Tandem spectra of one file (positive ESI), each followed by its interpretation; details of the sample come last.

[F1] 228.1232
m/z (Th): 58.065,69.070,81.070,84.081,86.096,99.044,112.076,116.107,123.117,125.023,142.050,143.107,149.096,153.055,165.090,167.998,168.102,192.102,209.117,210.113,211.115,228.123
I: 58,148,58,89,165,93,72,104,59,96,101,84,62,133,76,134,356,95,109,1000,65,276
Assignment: C11H18NO4+; most likely C11H17NO4 as [M+H]+. No structure assigned. (p = 0.80). Elutes at 2.6 min.
Peaks:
- m/z 58.065 C3H8N+
- m/z 69.070 C5H9+
- m/z 81.070 C6H9+
- m/z 84.081 C5H10N+
- m/z 86.096 C5H12N+
- m/z 99.044 C5H7O2+
- m/z 112.076 C6H10NO+
- m/z 116.107 C6H14NO+
- m/z 123.117 C9H15+
- m/z 125.023 C6H5O3+
- m/z 142.050 C6H8NO3+ loss of C5H10O
- m/z 143.107 C8H15O2+ loss of C3H3NO2
- m/z 149.096 C10H13O+ loss of CH5NO3
- m/z 153.055 C8H9O3+ loss of C3H9NO
- m/z 168.102 C9H14NO2+ loss of C2H4O2
- m/z 192.102 C11H14NO2+ loss of 2 H2O
- m/z 210.113 C11H16NO3+ loss of H2O
- m/z 228.123 C11H18NO4+ (precursor)

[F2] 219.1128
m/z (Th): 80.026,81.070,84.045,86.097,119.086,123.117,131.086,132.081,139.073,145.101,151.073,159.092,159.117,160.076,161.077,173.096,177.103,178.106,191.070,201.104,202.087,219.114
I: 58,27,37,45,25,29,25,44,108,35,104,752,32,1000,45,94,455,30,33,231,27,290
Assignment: Level 3: related to the [M+H]+ ion of C5:0 Serotonin, CCCCC(=O)NCCc1c[nH]c2ccc(O)cc12, with -C3H6 (-42.0470 Da). Likely C12H14N2O2, observed as [M+H]+. The link is tentative. Elutes at 2.6 min.
Peaks:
- m/z 132.081 C9H10N+ loss of C3H5NO2
- m/z 159.092 C10H11N2+ loss of C2H4O2
- m/z 160.076 C10H10NO+ loss of C2H5NO
- m/z 177.103 C10H13N2O+ loss of C2H2O
- m/z 202.087 C12H12NO2+ loss of NH3
- m/z 219.114 C12H15N2O2+ (precursor)

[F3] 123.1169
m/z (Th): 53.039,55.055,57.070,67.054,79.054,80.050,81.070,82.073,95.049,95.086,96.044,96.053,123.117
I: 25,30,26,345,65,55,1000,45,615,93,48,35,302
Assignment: Composition C9H15+; not identified further. (p = 0.98). Elutes at 2.6 min.
Peaks:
- m/z 67.054 C5H7+ loss of C4H8
- m/z 79.054 C6H7+ loss of C3H8
- m/z 81.070 C6H9+ loss of C3H6
- m/z 95.086 C7H11+ loss of C2H4
- m/z 123.117 C9H15+ (precursor)

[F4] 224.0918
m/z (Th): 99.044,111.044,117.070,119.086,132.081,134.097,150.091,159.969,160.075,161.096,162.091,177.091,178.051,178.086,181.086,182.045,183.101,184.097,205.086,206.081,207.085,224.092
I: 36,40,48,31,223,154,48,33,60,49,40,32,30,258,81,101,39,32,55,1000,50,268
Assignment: C11H14NO4+; most likely C11H13NO4 as [M+H]+. No structure assigned. (p = 0.85). Elutes at 2.7 min.
Peaks:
- m/z 117.070 C9H9+
- m/z 132.081 C9H10N+ loss of C2H4O4
- m/z 134.097 C9H12N+ loss of C2H2O4
- m/z 150.091 C9H12NO+ loss of C2H2O3
- m/z 160.075 C10H10NO+ loss of CH2O2 + H2O
- m/z 162.091 C10H12NO+ loss of CH2O3
- m/z 178.086 C10H12NO2+ loss of CH2O2
- m/z 181.086 C10H13O3+ loss of HNCO
- m/z 182.045 C8H8NO4+ loss of C3H6
- m/z 206.081 C11H12NO3+ loss of H2O
- m/z 224.092 C11H14NO4+ (precursor)

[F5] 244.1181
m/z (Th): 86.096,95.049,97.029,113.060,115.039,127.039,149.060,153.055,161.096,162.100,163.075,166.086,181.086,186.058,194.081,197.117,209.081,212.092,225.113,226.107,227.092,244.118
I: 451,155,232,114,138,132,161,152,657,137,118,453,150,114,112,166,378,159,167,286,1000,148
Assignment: Composition C11H18NO5+; not identified further. (p = 1.00). Elutes at 2.7 min.
Peaks:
- m/z 95.049 C6H7O+
- m/z 97.029 C5H5O2+
- m/z 113.060 C6H9O2+
- m/z 115.039 C5H7O3+
- m/z 127.039 C6H7O3+
- m/z 149.060 C9H9O2+ loss of C2H9NO3
- m/z 153.055 C8H9O3+ loss of C3H9NO2
- m/z 163.075 C10H11O2+ loss of CH7NO3
- m/z 166.086 C9H12NO2+ loss of C2H6O3
- m/z 181.086 C10H13O3+ loss of CH5NO2
- m/z 194.081 C10H12NO3+ loss of CH6O2
- m/z 209.081 C11H13O4+ loss of H2O + NH3
- m/z 212.092 C10H14NO4+ loss of CH4O
- m/z 226.107 C11H16NO4+ loss of H2O
- m/z 227.092 C11H15O5+ loss of NH3
- m/z 244.118 C11H18NO5+ (precursor)

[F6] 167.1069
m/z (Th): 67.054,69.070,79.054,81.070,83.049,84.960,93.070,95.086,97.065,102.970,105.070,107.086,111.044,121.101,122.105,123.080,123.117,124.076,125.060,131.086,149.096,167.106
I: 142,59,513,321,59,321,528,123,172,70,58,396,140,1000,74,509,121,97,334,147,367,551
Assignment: Composition C10H15O2+; not identified further. (p = 1.00). Elutes at 2.7 min.
Peaks:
- m/z 67.054 C5H7+
- m/z 69.070 C5H9+ loss of C5H6O2
- m/z 79.054 C6H7+ loss of C4H8O2
- m/z 81.070 C6H9+ loss of C4H6O2
- m/z 83.049 C5H7O+ loss of C5H8O
- m/z 93.070 C7H9+ loss of C3H6O2
- m/z 95.086 C7H11+ loss of C3H4O2
- m/z 97.065 C6H9O+ loss of C4H6O
- m/z 105.070 C8H9+ loss of C2H6O2
- m/z 107.086 C8H11+ loss of C2H4O2
- m/z 111.044 C6H7O2+ loss of C4H8
- m/z 123.080 C8H11O+ loss of C2H4O
- m/z 123.117 C9H15+ loss of CO2
- m/z 125.060 C7H9O2+ loss of C3H6
- m/z 131.086 C10H11+ loss of 2 H2O
- m/z 149.096 C10H13O+ loss of H2O
- m/z 167.106 C10H15O2+ (precursor)

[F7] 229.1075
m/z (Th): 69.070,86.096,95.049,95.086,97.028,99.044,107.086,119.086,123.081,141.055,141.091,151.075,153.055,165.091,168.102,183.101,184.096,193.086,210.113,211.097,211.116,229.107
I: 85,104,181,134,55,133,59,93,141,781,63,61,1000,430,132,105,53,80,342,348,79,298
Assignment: Level 4: C11H16O5 | [M+H]+. Elutes at 2.7 min.
Peaks:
- m/z 69.070 C5H9+
- m/z 95.049 C6H7O+
- m/z 95.086 C7H11+
- m/z 97.028 C5H5O2+
- m/z 99.044 C5H7O2+
- m/z 107.086 C8H11+
- m/z 119.086 C9H11+
- m/z 123.081 C8H11O+
- m/z 141.055 C7H9O3+ loss of C4H8O2
- m/z 141.091 C8H13O2+ loss of C3H4O3
- m/z 151.075 C9H11O2+ loss of C2H6O3
- m/z 153.055 C8H9O3+ loss of C3H8O2
- m/z 165.091 C10H13O2+ loss of CH2O2 + H2O
- m/z 183.101 C10H15O3+ loss of CH2O2
- m/z 193.086 C11H13O3+ loss of 2 H2O
- m/z 211.097 C11H15O4+ loss of H2O
- m/z 229.107 C11H17O5+ (precursor)

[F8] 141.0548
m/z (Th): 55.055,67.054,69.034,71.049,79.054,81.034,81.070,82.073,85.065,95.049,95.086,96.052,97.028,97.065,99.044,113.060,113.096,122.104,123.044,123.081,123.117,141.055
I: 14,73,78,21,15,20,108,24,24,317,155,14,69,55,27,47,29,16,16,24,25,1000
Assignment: Composition C7H9O3+; not identified further. (p = 0.99) Co-elutes with F7, which gives this ion as a fragment: possibly formed in the source. Elutes at 2.7 min.
Peaks:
- m/z 55.055 C4H7+ loss of C3H2O3
- m/z 67.054 C5H7+ loss of C2H2O3
- m/z 69.034 C4H5O+ loss of C3H4O2
- m/z 71.049 C4H7O+ loss of C3H2O2
- m/z 79.054 C6H7+ loss of CH2O3
- m/z 81.034 C5H5O+ loss of C2H4O2
- m/z 85.065 C5H9O+ loss of C2O2
- m/z 95.049 C6H7O+ loss of CH2O2
- m/z 97.028 C5H5O2+ loss of C2H4O
- m/z 97.065 C6H9O+ loss of CO2
- m/z 99.044 C5H7O2+ loss of C2H2O
- m/z 113.060 C6H9O2+ loss of CO
- m/z 123.044 C7H7O2+ loss of H2O
- m/z 141.055 C7H9O3+ (precursor)

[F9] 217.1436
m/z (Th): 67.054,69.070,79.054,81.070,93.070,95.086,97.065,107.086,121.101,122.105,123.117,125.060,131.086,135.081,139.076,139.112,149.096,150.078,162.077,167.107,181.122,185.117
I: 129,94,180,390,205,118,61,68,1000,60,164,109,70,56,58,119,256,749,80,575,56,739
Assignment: C11H21O4+; most likely C11H20O4 as [M+H]+. No structure assigned. (p = 0.96). Elutes at 2.7 min.
Peaks:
- m/z 67.054 C5H7+
- m/z 69.070 C5H9+
- m/z 79.054 C6H7+
- m/z 81.070 C6H9+
- m/z 93.070 C7H9+
- m/z 95.086 C7H11+
- m/z 97.065 C6H9O+
- m/z 107.086 C8H11+
- m/z 123.117 C9H15+ loss of C2H6O4
- m/z 131.086 C10H11+ loss of CH10O4
- m/z 135.081 C9H11O+ loss of C2H10O3
- m/z 139.076 C8H11O2+ loss of C3H10O2
- m/z 139.112 C9H15O+ loss of C2H6O3
- m/z 149.096 C10H13O+ loss of CH8O3
- m/z 167.107 C10H15O2+ loss of CH6O2
- m/z 181.122 C11H17O2+ loss of 2 H2O
- m/z 185.117 C10H17O3+ loss of CH4O

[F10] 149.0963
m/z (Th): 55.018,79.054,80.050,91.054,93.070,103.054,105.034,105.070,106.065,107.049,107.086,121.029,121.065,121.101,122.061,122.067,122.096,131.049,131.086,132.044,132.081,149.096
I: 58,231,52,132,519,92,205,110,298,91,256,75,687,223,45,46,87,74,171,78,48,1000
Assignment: Composition C10H13O+; not identified further. May be an in-source fragment. (p = 1.00). Elutes at 2.7 min.
Peaks:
- m/z 55.018 C3H3O+ loss of C7H10
- m/z 79.054 C6H7+ loss of C4H6O
- m/z 91.054 C7H7+ loss of C3H6O
- m/z 93.070 C7H9+ loss of C3H4O
- m/z 103.054 C8H7+ loss of C2H6O
- m/z 105.034 C7H5O+ loss of C3H8
- m/z 105.070 C8H9+ loss of C2H4O
- m/z 107.049 C7H7O+ loss of C3H6
- m/z 107.086 C8H11+ loss of C2H2O
- m/z 121.065 C8H9O+ loss of C2H4
- m/z 131.086 C10H11+ loss of H2O
- m/z 149.096 C10H13O+ (precursor)

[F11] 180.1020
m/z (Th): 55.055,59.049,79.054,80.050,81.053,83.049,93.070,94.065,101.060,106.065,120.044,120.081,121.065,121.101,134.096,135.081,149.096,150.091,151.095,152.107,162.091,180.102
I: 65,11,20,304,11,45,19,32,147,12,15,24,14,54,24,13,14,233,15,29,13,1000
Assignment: Composition C10H14NO2+; not identified further. (p = 0.99). Elutes at 2.7 min.
Peaks:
- m/z 55.055 C4H7+
- m/z 79.054 C6H7+
- m/z 80.050 C5H6N+
- m/z 83.049 C5H7O+ loss of C5H7NO
- m/z 93.070 C7H9+ loss of C3H5NO2
- m/z 94.065 C6H8N+ loss of C4H6O2
- m/z 101.060 C5H9O2+ loss of C5H5N
- m/z 106.065 C7H8N+ loss of C3H6O2
- m/z 120.044 C7H6NO+ loss of C3H8O
- m/z 120.081 C8H10N+ loss of C2H4O2
- m/z 121.065 C8H9O+ loss of C2H5NO
- m/z 134.096 C9H12N+ loss of CH2O2
- m/z 135.081 C9H11O+ loss of CH3NO
- m/z 150.091 C9H12NO+ loss of CH2O
- m/z 152.107 C9H14NO+ loss of CO
- m/z 162.091 C10H12NO+ loss of H2O
- m/z 180.102 C10H14NO2+ (precursor)

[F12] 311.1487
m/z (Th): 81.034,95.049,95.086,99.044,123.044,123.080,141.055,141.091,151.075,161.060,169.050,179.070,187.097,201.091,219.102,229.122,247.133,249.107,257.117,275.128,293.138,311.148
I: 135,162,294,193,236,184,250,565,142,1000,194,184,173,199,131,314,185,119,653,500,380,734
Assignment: Composition C16H23O6+; not identified further. (p = 1.00). Elutes at 2.7 min.
Peaks:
- m/z 81.034 C5H5O+
- m/z 95.049 C6H7O+
- m/z 95.086 C7H11+
- m/z 99.044 C5H7O2+
- m/z 123.044 C7H7O2+
- m/z 123.080 C8H11O+
- m/z 141.055 C7H9O3+
- m/z 141.091 C8H13O2+
- m/z 151.075 C9H11O2+
- m/z 161.060 C10H9O2+
- m/z 169.050 C8H9O4+
- m/z 179.070 C10H11O3+
- m/z 187.097 C9H15O4+
- m/z 201.091 C13H13O2+
- m/z 219.102 C13H15O3+ loss of C3H8O3
- m/z 229.122 C15H17O2+ loss of CH6O4
- m/z 247.133 C15H19O3+ loss of CH2O2 + H2O
- m/z 257.117 C16H17O3+ loss of 3 H2O
- m/z 275.128 C16H19O4+ loss of 2 H2O
- m/z 293.138 C16H21O5+ loss of H2O
- m/z 311.148 C16H23O6+ (precursor)

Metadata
Source: Alternaria
Instrument: Q Exactive
Preparation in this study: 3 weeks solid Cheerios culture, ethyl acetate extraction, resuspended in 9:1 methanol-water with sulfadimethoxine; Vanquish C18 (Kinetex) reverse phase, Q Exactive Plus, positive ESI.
Extract: ethyl acetate
Method: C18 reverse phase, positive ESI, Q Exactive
Material: fungal culture extract
Time: 3 weeks
Dataset: Chemical and Genetic Fungal Diversity
Tags: LCMS, ALTERNARIA
MassIVE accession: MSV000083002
